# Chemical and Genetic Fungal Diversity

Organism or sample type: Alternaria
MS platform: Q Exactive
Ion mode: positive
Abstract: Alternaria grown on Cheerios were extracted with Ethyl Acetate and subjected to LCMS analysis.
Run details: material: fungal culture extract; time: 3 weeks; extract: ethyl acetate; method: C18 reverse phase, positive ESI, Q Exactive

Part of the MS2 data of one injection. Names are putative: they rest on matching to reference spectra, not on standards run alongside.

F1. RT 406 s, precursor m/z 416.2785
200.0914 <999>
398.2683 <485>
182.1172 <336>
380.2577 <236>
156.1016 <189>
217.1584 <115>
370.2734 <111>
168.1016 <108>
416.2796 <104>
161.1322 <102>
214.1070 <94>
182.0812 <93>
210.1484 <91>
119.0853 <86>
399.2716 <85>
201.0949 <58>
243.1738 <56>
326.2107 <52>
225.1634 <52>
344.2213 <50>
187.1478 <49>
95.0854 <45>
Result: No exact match. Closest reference: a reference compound, CCC(C)c1c(O)c(C(=O)C2C3C(C)CC(C)CC3C=CC2C2(C)OC2C)c(O)n1C ([M+H]+ 430.2952), shifted by -14.0157 (-CH2). So [M+H]+ of C25H37NO4. Reads as one CH2 fewer (demethylated form or lower homolog). The link is tentative.
Assigned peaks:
  416.2796: precursor
  398.2683: C25H36NO3+ loss of H2O
  380.2577: C25H34NO2+ loss of 2 H2O
  370.2734: C24H36NO2+ loss of CH2O2
  344.2213: C21H30NO3+ loss of C4H8O
  326.2107: C21H28NO2+ loss of C4H10O2
  243.1738: C17H23O+
  225.1634: C17H21+
  217.1584: C15H21O+
  214.1070: C10H16NO4+
  210.1484: C12H20NO2+
  200.0914: C9H14NO4+
  187.1478: C14H19+
  182.1172: C10H16NO2+
  182.0812: C9H12NO3+
  168.1016: C9H14NO2+
  161.1322: C12H17+
  156.1016: C8H14NO2+
  119.0853: C9H11+
  95.0854: C7H11+

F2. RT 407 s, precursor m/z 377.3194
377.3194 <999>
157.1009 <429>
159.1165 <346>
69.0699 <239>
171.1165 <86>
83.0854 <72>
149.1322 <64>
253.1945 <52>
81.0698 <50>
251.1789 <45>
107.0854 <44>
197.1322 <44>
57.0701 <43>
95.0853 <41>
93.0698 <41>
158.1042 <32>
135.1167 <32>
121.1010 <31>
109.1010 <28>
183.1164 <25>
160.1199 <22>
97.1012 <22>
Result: The ion is C28H41+. Estimated probability 0.99.
Assigned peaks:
  377.3194: precursor
  253.1945: C19H25+
  251.1789: C19H23+
  197.1322: C15H17+
  183.1164: C14H15+
  171.1165: C13H15+
  159.1165: C12H15+
  157.1009: C12H13+
  149.1322: C11H17+
  135.1167: C10H15+
  109.1010: C8H13+
  107.0854: C8H11+
  97.1012: C7H13+
  95.0853: C7H11+
  93.0698: C7H9+
  83.0854: C6H11+
  81.0698: C6H9+
  69.0699: C5H9+
  57.0701: C4H9+
Ranked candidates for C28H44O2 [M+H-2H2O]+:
  CC1=C(C=CC2=CCCC3(C)C2CCC3C(C)C=CC(C)C(C)C)CC(O)CC1O: 6%
  CC(C)C(C)C=CC(C)C1CCC2C3=C(CCC21C)C1(C)CCC(O)CC1(O)C=C3 (in silico): 5%
  not listed: 89%

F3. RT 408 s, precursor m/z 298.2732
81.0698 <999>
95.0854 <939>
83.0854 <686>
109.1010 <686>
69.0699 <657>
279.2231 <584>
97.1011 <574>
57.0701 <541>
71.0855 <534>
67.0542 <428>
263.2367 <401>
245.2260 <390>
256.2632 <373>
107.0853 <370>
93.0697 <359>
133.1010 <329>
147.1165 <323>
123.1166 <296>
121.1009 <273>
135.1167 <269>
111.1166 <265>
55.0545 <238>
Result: The ion is C18H36NO2+. Estimated probability 1.00.
Assigned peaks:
  263.2367: C18H31O+ loss of H2O + NH3
  256.2632: C16H34NO+ loss of C2H2O
  245.2260: C18H29+ loss of 2 H2O + NH3
  147.1165: C11H15+
  135.1167: C10H15+
  133.1010: C10H13+
  123.1166: C9H15+
  111.1166: C8H15+
  109.1010: C8H13+
  107.0853: C8H11+
  97.1011: C7H13+
  95.0854: C7H11+
  93.0697: C7H9+
  83.0854: C6H11+
  81.0698: C6H9+
  71.0855: C5H11+
  69.0699: C5H9+
  67.0542: C5H7+
  57.0701: C4H9+
  55.0545: C4H7+

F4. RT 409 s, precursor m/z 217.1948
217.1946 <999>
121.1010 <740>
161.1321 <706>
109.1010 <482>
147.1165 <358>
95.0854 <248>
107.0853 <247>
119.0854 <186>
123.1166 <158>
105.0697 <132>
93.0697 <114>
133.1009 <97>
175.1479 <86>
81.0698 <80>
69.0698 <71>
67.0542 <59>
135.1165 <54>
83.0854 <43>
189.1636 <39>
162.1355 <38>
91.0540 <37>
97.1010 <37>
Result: The ion is C16H25+. Estimated probability 1.00.
Assigned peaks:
  217.1946: precursor
  189.1636: C14H21+ loss of C2H4
  175.1479: C13H19+ loss of C3H6
  161.1321: C12H17+ loss of C4H8
  147.1165: C11H15+ loss of C5H10
  135.1165: C10H15+ loss of C6H10
  133.1009: C10H13+ loss of C6H12
  123.1166: C9H15+ loss of C7H10
  119.0854: C9H11+ loss of C7H14
  109.1010: C8H13+
  107.0853: C8H11+
  105.0697: C8H9+
  97.1010: C7H13+
  95.0854: C7H11+
  93.0697: C7H9+
  91.0540: C7H7+
  83.0854: C6H11+
  81.0698: C6H9+
  69.0698: C5H9+
  67.0542: C5H7+

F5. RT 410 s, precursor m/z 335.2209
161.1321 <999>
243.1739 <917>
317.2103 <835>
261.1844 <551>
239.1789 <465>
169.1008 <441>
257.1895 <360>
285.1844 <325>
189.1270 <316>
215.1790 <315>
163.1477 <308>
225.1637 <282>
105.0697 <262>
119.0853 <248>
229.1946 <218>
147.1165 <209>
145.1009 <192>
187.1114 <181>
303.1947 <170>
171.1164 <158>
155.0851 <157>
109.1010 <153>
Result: The ion is C20H31O4+. Estimated probability 1.00.
Assigned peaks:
  317.2103: C20H29O3+ loss of H2O
  303.1947: C19H27O3+ loss of CH4O
  285.1844: C19H25O2+ loss of CH6O2
  261.1844: C17H25O2+ loss of C3H6O2
  257.1895: C18H25O+ loss of C2H6O3
  243.1739: C17H23O+ loss of C3H8O3
  239.1789: C18H23+ loss of C2H8O4
  229.1946: C17H25+
  225.1637: C17H21+
  215.1790: C16H23+
  189.1270: C13H17O+
  187.1114: C13H15O+
  171.1164: C13H15+
  169.1008: C13H13+
  163.1477: C12H19+
  161.1321: C12H17+
  155.0851: C12H11+
  147.1165: C11H15+
  145.1009: C11H13+
  119.0853: C9H11+
  109.1010: C8H13+
  105.0697: C8H9+

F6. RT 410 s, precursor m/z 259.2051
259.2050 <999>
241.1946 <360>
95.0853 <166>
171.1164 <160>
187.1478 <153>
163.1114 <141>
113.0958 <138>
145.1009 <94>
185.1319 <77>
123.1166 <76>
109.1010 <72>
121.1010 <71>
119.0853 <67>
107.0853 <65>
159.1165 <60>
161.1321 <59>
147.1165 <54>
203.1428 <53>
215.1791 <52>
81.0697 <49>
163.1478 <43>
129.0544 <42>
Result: The ion is C18H27O+. Estimated probability 1.00.
Assigned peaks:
  259.2050: precursor
  241.1946: C18H25+ loss of H2O
  215.1791: C16H23+ loss of C2H4O
  203.1428: C14H19O+ loss of C4H8
  187.1478: C14H19+ loss of C4H8O
  185.1319: C14H17+ loss of C4H10O
  171.1164: C13H15+ loss of C5H12O
  163.1478: C12H19+ loss of C6H8O
  163.1114: C11H15O+ loss of C7H12
  161.1321: C12H17+ loss of C6H10O
  159.1165: C12H15+
  147.1165: C11H15+
  145.1009: C11H13+
  123.1166: C9H15+
  119.0853: C9H11+
  113.0958: C7H13O+
  109.1010: C8H13+
  107.0853: C8H11+
  95.0853: C7H11+
  81.0697: C6H9+

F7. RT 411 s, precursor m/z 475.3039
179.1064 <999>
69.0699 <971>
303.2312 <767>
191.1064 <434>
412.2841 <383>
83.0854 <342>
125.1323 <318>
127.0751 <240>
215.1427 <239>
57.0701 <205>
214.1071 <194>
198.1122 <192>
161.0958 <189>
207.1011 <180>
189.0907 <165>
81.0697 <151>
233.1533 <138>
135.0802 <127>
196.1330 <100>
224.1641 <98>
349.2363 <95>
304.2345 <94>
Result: The ion is C28H43O6+. Estimated probability 0.94.
Assigned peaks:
  349.2363: C21H33O4+
  303.2312: C20H31O2+
  233.1533: C15H21O2+
  215.1427: C15H19O+
  207.1011: C12H15O3+
  191.1064: C12H15O2+
  189.0907: C12H13O2+
  179.1064: C11H15O2+
  161.0958: C11H13O+
  135.0802: C9H11O+
  127.0751: C7H11O2+
  125.1323: C9H17+
  83.0854: C6H11+
  81.0697: C6H9+
  69.0699: C5H9+
  57.0701: C4H9+

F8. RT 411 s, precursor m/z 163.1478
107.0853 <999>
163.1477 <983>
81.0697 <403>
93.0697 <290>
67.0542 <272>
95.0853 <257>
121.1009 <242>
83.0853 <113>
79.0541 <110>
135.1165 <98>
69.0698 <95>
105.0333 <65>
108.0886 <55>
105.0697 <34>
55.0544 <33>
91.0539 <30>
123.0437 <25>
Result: The ion is C12H19+. Estimated probability 1.00.
Assigned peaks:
  163.1477: precursor
  135.1165: C10H15+ loss of C2H4
  107.0853: C8H11+ loss of C4H8
  95.0853: C7H11+ loss of C5H8
  93.0697: C7H9+ loss of C5H10
  83.0853: C6H11+ loss of C6H8
  81.0697: C6H9+ loss of C6H10
  79.0541: C6H7+ loss of C6H12
  69.0698: C5H9+ loss of C7H10
  67.0542: C5H7+ loss of C7H12

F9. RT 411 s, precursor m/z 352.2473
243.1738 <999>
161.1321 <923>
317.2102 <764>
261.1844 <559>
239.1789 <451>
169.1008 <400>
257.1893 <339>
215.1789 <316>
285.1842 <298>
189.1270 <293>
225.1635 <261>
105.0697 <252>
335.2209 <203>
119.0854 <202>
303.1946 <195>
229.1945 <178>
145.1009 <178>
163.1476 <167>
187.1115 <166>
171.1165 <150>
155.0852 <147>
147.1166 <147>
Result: Likely formula C20H30O4 ([M+NH4]+, ion C20H34NO4+). Estimated probability 0.98.
Assigned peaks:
  335.2209: C20H31O4+ loss of NH3
  317.2102: C20H29O3+ loss of H2O + NH3
  303.1946: C19H27O3+ loss of CH7NO
  285.1842: C19H25O2+ loss of CH9NO2
  261.1844: C17H25O2+ loss of C3H9NO2
  257.1893: C18H25O+ loss of C2H9NO3
  243.1738: C17H23O+
  239.1789: C18H23+
  229.1945: C17H25+
  225.1635: C17H21+
  215.1789: C16H23+
  189.1270: C13H17O+
  187.1115: C13H15O+
  171.1165: C13H15+
  169.1008: C13H13+
  163.1476: C12H19+
  161.1321: C12H17+
  155.0852: C12H11+
  147.1166: C11H15+
  145.1009: C11H13+
  119.0854: C9H11+
  105.0697: C8H9+

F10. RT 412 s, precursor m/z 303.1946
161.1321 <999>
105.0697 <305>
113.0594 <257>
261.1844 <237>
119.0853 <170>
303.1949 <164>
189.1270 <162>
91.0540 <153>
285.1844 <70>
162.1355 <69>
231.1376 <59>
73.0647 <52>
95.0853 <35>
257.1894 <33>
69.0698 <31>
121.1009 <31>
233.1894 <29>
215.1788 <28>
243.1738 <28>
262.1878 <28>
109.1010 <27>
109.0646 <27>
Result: The ion is C19H27O3+. Estimated probability 1.00. Possibly an in-source product of F5.
Assigned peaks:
  303.1949: precursor
  285.1844: C19H25O2+ loss of H2O
  261.1844: C17H25O2+ loss of C2H2O
  231.1376: C15H19O2+ loss of C4H8O
  189.1270: C13H17O+
  161.1321: C12H17+
  119.0853: C9H11+
  113.0594: C6H9O2+
  105.0697: C8H9+
  91.0540: C7H7+
  73.0647: C4H9O+

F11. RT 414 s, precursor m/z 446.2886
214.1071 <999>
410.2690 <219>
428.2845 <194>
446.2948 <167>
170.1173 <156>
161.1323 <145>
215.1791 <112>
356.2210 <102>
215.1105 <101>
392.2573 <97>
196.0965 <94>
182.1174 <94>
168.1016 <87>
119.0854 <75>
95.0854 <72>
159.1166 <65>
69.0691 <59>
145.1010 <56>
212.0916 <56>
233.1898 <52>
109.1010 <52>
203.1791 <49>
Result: Level 3: related to the [M+H]+ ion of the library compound, CCC(C)c1c(O)c(C(=O)C2C3C(C)CC(C)CC3C=CC2C2(C)OC2C)c(O)n1C, with +O (+15.9949 Da). Formula C26H39NO5, [M+H]+. Treat the relationship as a lead only.
Assigned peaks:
  410.2690: C26H36NO3+ loss of 2 H2O
  356.2210: C22H30NO3+ loss of C4H10O2
  233.1898: C16H25O+
  215.1791: C16H23+
  214.1071: C10H16NO4+
  212.0916: C10H14NO4+
  196.0965: C10H14NO3+
  182.1174: C10H16NO2+
  170.1173: C9H16NO2+
  168.1016: C9H14NO2+
  161.1323: C12H17+
  159.1166: C12H15+
  145.1010: C11H13+
  119.0854: C9H11+
  109.1010: C8H13+
  95.0854: C7H11+
  69.0691: C5H9+

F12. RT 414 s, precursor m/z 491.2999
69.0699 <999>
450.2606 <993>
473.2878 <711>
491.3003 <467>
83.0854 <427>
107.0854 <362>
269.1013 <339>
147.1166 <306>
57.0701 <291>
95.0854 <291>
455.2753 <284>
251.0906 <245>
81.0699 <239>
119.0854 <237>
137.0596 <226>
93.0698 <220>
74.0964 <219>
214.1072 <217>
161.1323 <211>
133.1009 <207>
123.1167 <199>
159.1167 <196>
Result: The ion is C28H43O7+. Estimated probability 0.97.
Assigned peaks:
  491.3003: precursor
  473.2878: C28H41O6+ loss of H2O
  450.2606: C25H38O7+•
  269.1013: C13H17O6+
  251.0906: C13H15O5+
  161.1323: C12H17+
  159.1167: C12H15+
  147.1166: C11H15+
  137.0596: C8H9O2+
  133.1009: C10H13+
  123.1167: C9H15+
  119.0854: C9H11+
  107.0854: C8H11+
  95.0854: C7H11+
  93.0698: C7H9+
  83.0854: C6H11+
  81.0699: C6H9+
  69.0699: C5H9+
  57.0701: C4H9+

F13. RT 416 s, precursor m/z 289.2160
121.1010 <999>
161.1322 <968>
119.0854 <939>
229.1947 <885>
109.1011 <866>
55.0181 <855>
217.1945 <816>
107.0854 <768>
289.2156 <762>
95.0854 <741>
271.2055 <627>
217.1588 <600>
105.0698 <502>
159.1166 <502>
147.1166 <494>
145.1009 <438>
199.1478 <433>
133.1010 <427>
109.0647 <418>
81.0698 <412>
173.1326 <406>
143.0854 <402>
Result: The ion is C19H29O2+. Estimated probability 1.00.
Assigned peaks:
  289.2156: precursor
  271.2055: C19H27O+ loss of H2O
  229.1947: C17H25+ loss of C2H4O2
  217.1945: C16H25+ loss of C3H4O2
  217.1588: C15H21O+ loss of C4H8O
  199.1478: C15H19+ loss of C4H10O2
  173.1326: C13H17+
  161.1322: C12H17+
  159.1166: C12H15+
  147.1166: C11H15+
  145.1009: C11H13+
  143.0854: C11H11+
  133.1010: C10H13+
  119.0854: C9H11+
  109.1011: C8H13+
  109.0647: C7H9O+
  107.0854: C8H11+
  105.0698: C8H9+
  95.0854: C7H11+
  81.0698: C6H9+
  55.0181: C3H3O+

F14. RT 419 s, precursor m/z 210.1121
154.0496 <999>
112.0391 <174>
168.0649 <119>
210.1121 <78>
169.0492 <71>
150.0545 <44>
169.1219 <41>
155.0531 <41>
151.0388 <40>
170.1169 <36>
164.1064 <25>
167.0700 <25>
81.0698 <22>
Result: The ion is C11H16NO3+. Estimated probability 1.00.
Assigned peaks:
  210.1121: precursor
  168.0649: C8H10NO3+ loss of C3H6
  154.0496: C7H8NO3+ loss of C4H8
  151.0388: C8H7O3+ loss of C3H9N
  150.0545: C8H8NO2+ loss of C3H8O
  112.0391: C5H6NO2+ loss of C6H10O

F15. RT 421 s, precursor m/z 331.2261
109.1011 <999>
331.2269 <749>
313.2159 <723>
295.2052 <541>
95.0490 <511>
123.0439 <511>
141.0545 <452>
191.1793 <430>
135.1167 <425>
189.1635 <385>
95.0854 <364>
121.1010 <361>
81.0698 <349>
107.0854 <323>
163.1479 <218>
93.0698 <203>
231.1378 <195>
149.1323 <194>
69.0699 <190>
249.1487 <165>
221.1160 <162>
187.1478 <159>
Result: The ion is C21H31O3+. Likely class: Prenol lipids. Estimated probability 1.00.
Assigned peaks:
  331.2269: precursor
  313.2159: C21H29O2+ loss of H2O
  295.2052: C21H27O+ loss of 2 H2O
  249.1487: C15H21O3+ loss of C6H10
  231.1378: C15H19O2+
  221.1160: C13H17O3+
  191.1793: C14H23+
  189.1635: C14H21+
  187.1478: C14H19+
  163.1479: C12H19+
  149.1323: C11H17+
  141.0545: C7H9O3+
  135.1167: C10H15+
  123.0439: C7H7O2+
  109.1011: C8H13+
  107.0854: C8H11+
  95.0854: C7H11+
  95.0490: C6H7O+
  93.0698: C7H9+
  81.0698: C6H9+
  69.0699: C5H9+

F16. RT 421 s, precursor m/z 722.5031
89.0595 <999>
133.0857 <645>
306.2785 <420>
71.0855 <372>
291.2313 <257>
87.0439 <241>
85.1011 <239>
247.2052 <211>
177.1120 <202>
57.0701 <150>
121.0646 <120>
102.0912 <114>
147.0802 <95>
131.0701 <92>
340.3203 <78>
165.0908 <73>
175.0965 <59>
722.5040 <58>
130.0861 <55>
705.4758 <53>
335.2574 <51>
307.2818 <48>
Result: The ion is C37H72NO12+. Likely class: Phenol ethers. Estimated probability 0.98.
Assigned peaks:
  722.5040: precursor
  705.4758: C37H69O12+ loss of NH3
  340.3203: C21H42NO2+
  335.2574: C21H35O3+
  306.2785: C20H36NO+
  291.2313: C19H31O2+
  247.2052: C17H27O+
  177.1120: C8H17O4+
  175.0965: C8H15O4+
  165.0908: C10H13O2+
  147.0802: C10H11O+
  133.0857: C6H13O3+
  131.0701: C6H11O3+
  121.0646: C8H9O+
  89.0595: C4H9O2+
  87.0439: C4H7O2+
  85.1011: C6H13+
  71.0855: C5H11+
  57.0701: C4H9+

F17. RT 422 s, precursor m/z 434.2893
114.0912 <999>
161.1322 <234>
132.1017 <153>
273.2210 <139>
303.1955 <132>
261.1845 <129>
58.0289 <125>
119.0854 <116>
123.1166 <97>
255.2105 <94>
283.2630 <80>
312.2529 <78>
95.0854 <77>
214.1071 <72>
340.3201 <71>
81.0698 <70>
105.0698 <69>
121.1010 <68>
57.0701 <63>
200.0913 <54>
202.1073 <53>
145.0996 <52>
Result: Ion formula probably C25H40NO5+. Estimated probability 0.85.
Assigned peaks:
  312.2529: C18H34NO3+
  303.1955: C19H27O3+
  283.2630: C18H35O2+
  273.2210: C19H29O+
  261.1845: C17H25O2+
  255.2105: C19H27+
  214.1071: C10H16NO4+
  202.1073: C9H16NO4+
  200.0913: C9H14NO4+
  161.1322: C12H17+
  132.1017: C6H14NO2+
  123.1166: C9H15+
  119.0854: C9H11+
  114.0912: C6H12NO+
  105.0698: C8H9+
  95.0854: C7H11+
  81.0698: C6H9+
  58.0289: C2H4NO+
  57.0701: C4H9+

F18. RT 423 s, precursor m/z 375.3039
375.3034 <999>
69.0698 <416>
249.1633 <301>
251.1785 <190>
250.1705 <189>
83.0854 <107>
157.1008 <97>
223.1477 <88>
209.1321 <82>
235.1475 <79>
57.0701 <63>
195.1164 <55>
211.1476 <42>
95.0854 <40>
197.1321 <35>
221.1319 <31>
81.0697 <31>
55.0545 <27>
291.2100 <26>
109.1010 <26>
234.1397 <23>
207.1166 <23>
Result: The ion is C28H39+. Estimated probability 1.00.
Assigned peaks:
  375.3034: precursor
  291.2100: C22H27+ loss of C6H12
  251.1785: C19H23+
  250.1705: C19H22+•
  249.1633: C19H21+
  235.1475: C18H19+
  223.1477: C17H19+
  221.1319: C17H17+
  211.1476: C16H19+
  209.1321: C16H17+
  207.1166: C16H15+
  197.1321: C15H17+
  195.1164: C15H15+
  157.1008: C12H13+
  109.1010: C8H13+
  95.0854: C7H11+
  83.0854: C6H11+
  81.0697: C6H9+
  69.0698: C5H9+
  57.0701: C4H9+
  55.0545: C4H7+

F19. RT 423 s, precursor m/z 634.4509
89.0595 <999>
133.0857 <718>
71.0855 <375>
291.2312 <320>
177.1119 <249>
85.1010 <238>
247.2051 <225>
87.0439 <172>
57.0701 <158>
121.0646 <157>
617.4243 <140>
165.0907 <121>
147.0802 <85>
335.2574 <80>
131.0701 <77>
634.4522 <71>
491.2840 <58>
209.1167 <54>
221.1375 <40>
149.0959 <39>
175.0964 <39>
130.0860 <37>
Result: Level 2: Nonoxynol-9 | C33H60O10 | [M+NH4]+ | CCCCCCCCCc1ccc(OCCOCCOCCOCCOCCOCCOCCOCCOCCO)cc1. Class: Phenol ethers.
Assigned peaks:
  634.4522: precursor
  617.4243: C33H61O10+ loss of NH3
  491.2840: C24H43O10+ from *c1ccc(OCCOCCOCCOCCOCCOCCOCCOCCOCCO)cc1
  335.2574: C21H35O3+ from *CCOCCOCCOc1ccc(CCCCCCCCC)cc1
  291.2312: C19H31O2+ from *CCOCCOc1ccc(CCCCCCCCC)cc1
  247.2051: C17H27O+ from *CCOc1ccc(CCCCCCCCC)cc1
  221.1375: C10H21O5+ from *CCOCCOCCOCCOCCO
  209.1167: C12H17O3+
  177.1119: C8H17O4+ from *CCOCCOCCOCCO
  175.0964: C8H15O4+
  165.0907: C10H13O2+
  149.0959: C10H13O+
  147.0802: C10H11O+
  133.0857: C6H13O3+ from *CCOCCOCCO
  131.0701: C6H11O3+
  121.0646: C8H9O+
  89.0595: C4H9O2+ from *CCOCCO
  87.0439: C4H7O2+
  85.1010: C6H13+ from *CCCCCC
  71.0855: C5H11+ from *CCCCC
  57.0701: C4H9+ from *CCCC

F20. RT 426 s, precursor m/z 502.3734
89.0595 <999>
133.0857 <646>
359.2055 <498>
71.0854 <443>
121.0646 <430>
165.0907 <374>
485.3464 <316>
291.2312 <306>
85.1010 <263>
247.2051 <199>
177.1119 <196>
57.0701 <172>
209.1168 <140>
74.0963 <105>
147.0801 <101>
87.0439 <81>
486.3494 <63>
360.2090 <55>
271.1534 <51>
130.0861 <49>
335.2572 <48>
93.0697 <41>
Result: The ion is C27H52NO7+. Likely class: Benzene and substituted derivatives. Estimated probability 1.00.
Assigned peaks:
  485.3464: C27H49O7+ loss of NH3
  359.2055: C18H31O7+
  271.1534: C14H23O5+
  247.2051: C17H27O+
  209.1168: C12H17O3+
  165.0907: C10H13O2+
  147.0801: C10H11O+
  121.0646: C8H9O+
  93.0697: C7H9+
  87.0439: C4H7O2+
  85.1010: C6H13+
  71.0854: C5H11+
  57.0701: C4H9+

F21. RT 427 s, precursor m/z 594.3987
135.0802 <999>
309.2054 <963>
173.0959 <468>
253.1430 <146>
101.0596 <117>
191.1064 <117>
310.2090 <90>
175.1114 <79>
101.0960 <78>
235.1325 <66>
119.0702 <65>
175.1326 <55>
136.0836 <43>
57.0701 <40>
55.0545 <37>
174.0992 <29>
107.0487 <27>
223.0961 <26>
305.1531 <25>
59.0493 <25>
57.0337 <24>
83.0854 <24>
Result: Likely formula C33H52O8 ([M+NH4]+, ion C33H56NO8+). Likely class: Benzene and substituted derivatives. Estimated probability 0.99.
Assigned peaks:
  309.2054: C18H29O4+
  253.1430: C14H21O4+
  235.1325: C14H19O3+
  191.1064: C12H15O2+
  175.1326: C9H19O3+
  175.1114: C12H15O+
  173.0959: C12H13O+
  135.0802: C9H11O+
  119.0702: C5H11O3+
  101.0960: C6H13O+
  101.0596: C5H9O2+
  57.0701: C4H9+
Ranked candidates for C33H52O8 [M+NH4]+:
  CCCCOCCOCC(O)COc1ccc(C(C)(C)c2ccc(OCC(O)COCCOCCCC)cc2)cc1 (in silico): 21%
  not listed: 79%

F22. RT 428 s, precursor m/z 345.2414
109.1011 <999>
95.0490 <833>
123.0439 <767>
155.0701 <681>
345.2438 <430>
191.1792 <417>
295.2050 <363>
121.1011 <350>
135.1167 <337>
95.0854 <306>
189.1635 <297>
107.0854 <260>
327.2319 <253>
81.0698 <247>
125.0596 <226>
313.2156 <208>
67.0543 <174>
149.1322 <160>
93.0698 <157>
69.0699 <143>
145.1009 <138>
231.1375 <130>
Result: The ion is C22H33O3+. Likely class: Prenol lipids. Estimated probability 1.00.
Assigned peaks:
  345.2438: precursor
  327.2319: C22H31O2+ loss of H2O
  313.2156: C21H29O2+ loss of CH4O
  295.2050: C21H27O+ loss of CH6O2
  231.1375: C15H19O2+
  191.1792: C14H23+
  189.1635: C14H21+
  155.0701: C8H11O3+
  149.1322: C11H17+
  145.1009: C11H13+
  135.1167: C10H15+
  125.0596: C7H9O2+
  123.0439: C7H7O2+
  109.1011: C8H13+
  107.0854: C8H11+
  95.0854: C7H11+
  95.0490: C6H7O+
  93.0698: C7H9+
  81.0698: C6H9+
  69.0699: C5H9+
  67.0543: C5H7+

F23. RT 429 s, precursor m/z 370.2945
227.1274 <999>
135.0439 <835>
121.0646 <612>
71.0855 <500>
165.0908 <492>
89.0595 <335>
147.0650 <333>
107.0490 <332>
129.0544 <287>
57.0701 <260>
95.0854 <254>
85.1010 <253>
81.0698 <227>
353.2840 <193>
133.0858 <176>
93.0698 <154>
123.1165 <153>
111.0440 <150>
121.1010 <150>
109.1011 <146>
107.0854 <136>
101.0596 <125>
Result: Likely formula C21H36O4 ([M+NH4]+, ion C21H40NO4+). Estimated probability 0.92.
Assigned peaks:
  227.1274: C12H19O4+
  165.0908: C10H13O2+
  147.0650: C6H11O4+
  135.0439: C8H7O2+
  129.0544: C6H9O3+
  123.1165: C9H15+
  121.0646: C8H9O+
  111.0440: C6H7O2+
  109.1011: C8H13+
  107.0854: C8H11+
  107.0490: C7H7O+
  101.0596: C5H9O2+
  95.0854: C7H11+
  93.0698: C7H9+
  85.1010: C6H13+
  81.0698: C6H9+
  71.0855: C5H11+
  57.0701: C4H9+

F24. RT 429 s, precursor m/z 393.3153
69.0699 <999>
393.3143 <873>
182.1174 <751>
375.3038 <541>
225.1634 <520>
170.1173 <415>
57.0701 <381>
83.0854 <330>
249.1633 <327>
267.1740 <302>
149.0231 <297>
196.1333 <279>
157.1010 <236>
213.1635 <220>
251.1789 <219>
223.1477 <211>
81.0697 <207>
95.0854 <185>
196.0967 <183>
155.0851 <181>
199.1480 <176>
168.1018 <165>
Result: The ion is C28H41O+. Likely class: Steroids and steroid derivatives. Estimated probability 0.96.
Assigned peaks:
  393.3143: precursor
  375.3038: C28H39+ loss of H2O
  267.1740: C19H23O+
  251.1789: C19H23+
  249.1633: C19H21+
  225.1634: C17H21+
  223.1477: C17H19+
  213.1635: C16H21+
  199.1480: C15H19+
  157.1010: C12H13+
  155.0851: C12H11+
  95.0854: C7H11+
  83.0854: C6H11+
  81.0697: C6H9+
  69.0699: C5H9+
  57.0701: C4H9+

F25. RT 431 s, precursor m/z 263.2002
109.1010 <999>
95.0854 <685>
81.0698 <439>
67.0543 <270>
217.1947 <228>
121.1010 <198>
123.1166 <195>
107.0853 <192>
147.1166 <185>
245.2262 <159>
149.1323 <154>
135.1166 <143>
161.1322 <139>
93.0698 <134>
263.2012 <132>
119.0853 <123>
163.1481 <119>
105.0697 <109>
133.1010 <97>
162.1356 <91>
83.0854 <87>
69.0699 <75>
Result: The ion is C17H27O2+. Likely class: Fatty Acyls. Estimated probability 1.00.
Assigned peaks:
  263.2012: precursor
  217.1947: C16H25+ loss of CH2O2
  163.1481: C12H19+
  161.1322: C12H17+
  149.1323: C11H17+
  147.1166: C11H15+
  135.1166: C10H15+
  133.1010: C10H13+
  123.1166: C9H15+
  119.0853: C9H11+
  109.1010: C8H13+
  107.0853: C8H11+
  105.0697: C8H9+
  95.0854: C7H11+
  93.0698: C7H9+
  83.0854: C6H11+
  81.0698: C6H9+
  69.0699: C5H9+
  67.0543: C5H7+
